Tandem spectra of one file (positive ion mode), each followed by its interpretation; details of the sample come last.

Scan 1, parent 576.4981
279.231	69	C18H31O2+
447.348	5	C28H47O4+
523.446	6
541.465	15	C36H61O3+ loss of H2O + NH3
559.472	100	C36H63O4+ loss of NH3
576.496	72	precursor
Interpretation: Likely formula C36H62O4 ([M+NH4]+, ion C36H66NO4+). Eluted at 239 s.

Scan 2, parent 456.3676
163.148	8	C12H19+
279.242	10
315.307	18
317.320	8	C23H41+
333.316	44	C23H41O+
351.325	66	C23H43O2+
361.311	18	C24H41O2+ loss of C2H9NO3
379.323	25	C24H43O3+ loss of C2H7NO2
395.358	12
396.296	12
415.273	10
421.339	23
439.341	100	C26H47O5+ loss of NH3
456.366	39	precursor
Interpretation: Likely formula C26H46O5 ([M+NH4]+, ion C26H50NO5+). Eluted at 245 s.
Possible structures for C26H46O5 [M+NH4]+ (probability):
- 0.46 CCCCCCCCCCCCCCCCCC=C1CC(CO)(COC(C)=O)OC1=O
- 0.54 other

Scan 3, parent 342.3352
71.088	7
139.111	7	C9H15O+
149.133	13	C11H17+
157.126	14
163.149	10	C12H19+
167.142	8
181.158	8	C12H21O+
199.168	9	C12H23O2+
213.186	9	C13H25O2+
241.212	8
289.290	13	C21H37+ loss of 2 H2O + NH3
307.298	11	C21H39O+ loss of H2O + NH3
325.309	100	C21H41O2+ loss of NH3
342.339	28	precursor
Interpretation: Best ion formula, uncertain: C21H44NO2+. Eluted at 247 s.

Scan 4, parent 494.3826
102.128	5	C6H16N+
103.130	3
139.060	3	C4H11O5+
140.070	4	C7H10NO2+
153.060	4
170.080	4	C8H12NO3+
401.349	5
404.357	7
405.359	16	C23H49O5+ loss of C6H3N
419.352	3	C27H47O3+ loss of C2H5NO2
447.344	8	C28H47O4+ loss of CH5NO
448.374	6
476.374	13	C29H50NO4+ loss of H2O
494.385	100	precursor
Interpretation: Best ion formula, uncertain: C29H52NO5+. Eluted at 250 s.

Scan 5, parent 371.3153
57.073	6
71.087	7	C5H11+
83.050	6	C5H7O+
101.061	24
111.044	33	C6H7O2+
129.054	100	C6H9O3+
147.064	24	C6H11O4+
241.179	25	C14H25O3+
259.189	24	C14H27O4+
266.976	4
268.262	5
268.975	5
371.315	61	precursor
Interpretation: The ion is C22H43O4+. Likely class: Fatty Acyls. Eluted at 256 s.

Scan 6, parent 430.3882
98.097	1	C6H12N+
156.138	3	C9H18NO+
174.148	11	C9H20NO2+
297.278	21	C19H37O2+
412.377	1	C25H50NO3+ loss of H2O
430.389	100	precursor
Interpretation: Likely formula C25H51NO4 ([M+H]+, ion C25H52NO4+). Likely class: Fatty Acyls. Eluted at 257 s.
Possible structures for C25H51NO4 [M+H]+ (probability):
- 0.17 CCCCCCCCCCCCCCCC(=O)OC(C)CN(CC(C)O)CC(C)O (in silico)
- 0.83 other

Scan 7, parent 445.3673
137.060	4	C8H9O2+
139.075	9	C8H11O2+
165.055	3	C9H9O3+
179.107	4	C11H15O2+
193.086	3	C11H13O3+
289.286	4
305.209	4
307.297	8	C21H39O+
385.352	6
399.360	6	C28H47O+ loss of CH2O2
403.355	11	C27H47O2+ loss of C2H2O
417.375	15	C28H49O2+ loss of CO
427.356	12	C29H47O2+ loss of H2O
445.368	100	precursor
Interpretation: The ion is C29H49O3+. Eluted at 301 s.

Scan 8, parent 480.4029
139.077	7
177.092	5	C11H13O2+
289.289	7	C21H37+
307.299	9	C21H39O+
403.361	5
417.373	9	C28H49O2+ loss of CH5NO2
427.356	9	C29H47O2+ loss of 2 H2O + NH3
445.367	100	C29H49O3+ loss of H2O + NH3
463.380	35	C29H51O4+ loss of NH3
480.404	17	precursor
Interpretation: Best ion formula, uncertain: C29H54NO4+. Eluted at 304 s.

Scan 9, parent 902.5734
339.290	4	C21H39O3+
625.518	100
885.545	16	C47H82O13P+ loss of NH3
902.575	23	precursor
Interpretation: Likely formula C47H81O13P ([M+NH4]+, ion C47H85NO13P+). Likely class: Glycerophospholipids. Eluted at 323 s.

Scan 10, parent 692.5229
184.073	100	C5H15NO4P+
185.076	23
186.077	22
313.268	5
690.343	7
692.520	79	precursor
Interpretation: Level 3: PC 29:0 | C37H74NO8P | [M+H]+. Eluted at 331 s.

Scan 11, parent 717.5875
184.073	49	C5H15NO4P+
699.579	10	C40H80N2O5P+ loss of H2O
717.588	100	precursor
Interpretation: Lipid: SM 35:1;O2 (C40H81N2O6P, [M+H]+). Eluted at 344 s.

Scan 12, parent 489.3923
131.086	8	C10H11+
137.098	4
149.096	5	C10H13O+
165.090	7	C10H13O2+
177.093	23
191.143	8	C13H19O+
233.154	4	C15H21O2+
317.242	3
331.264	3	C22H35O2+
359.296	4	C24H39O2+
373.310	4	C25H41O2+
401.337	4
429.372	81	C29H49O2+ loss of C2H4O2
489.394	100	precursor
Interpretation: The ion is C31H53O4+. Eluted at 347 s.

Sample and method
Sample origin: Homo sapiens
Study design: Plasma lipidomics of patients with metabolic syndrome across several clinic visits, compared with control subjects. Pooled plasma, experiment pools and lipid standards serve as quality controls.
Time: visit 4
Clinical group: metabolic syndrome
Material: plasma
Dataset: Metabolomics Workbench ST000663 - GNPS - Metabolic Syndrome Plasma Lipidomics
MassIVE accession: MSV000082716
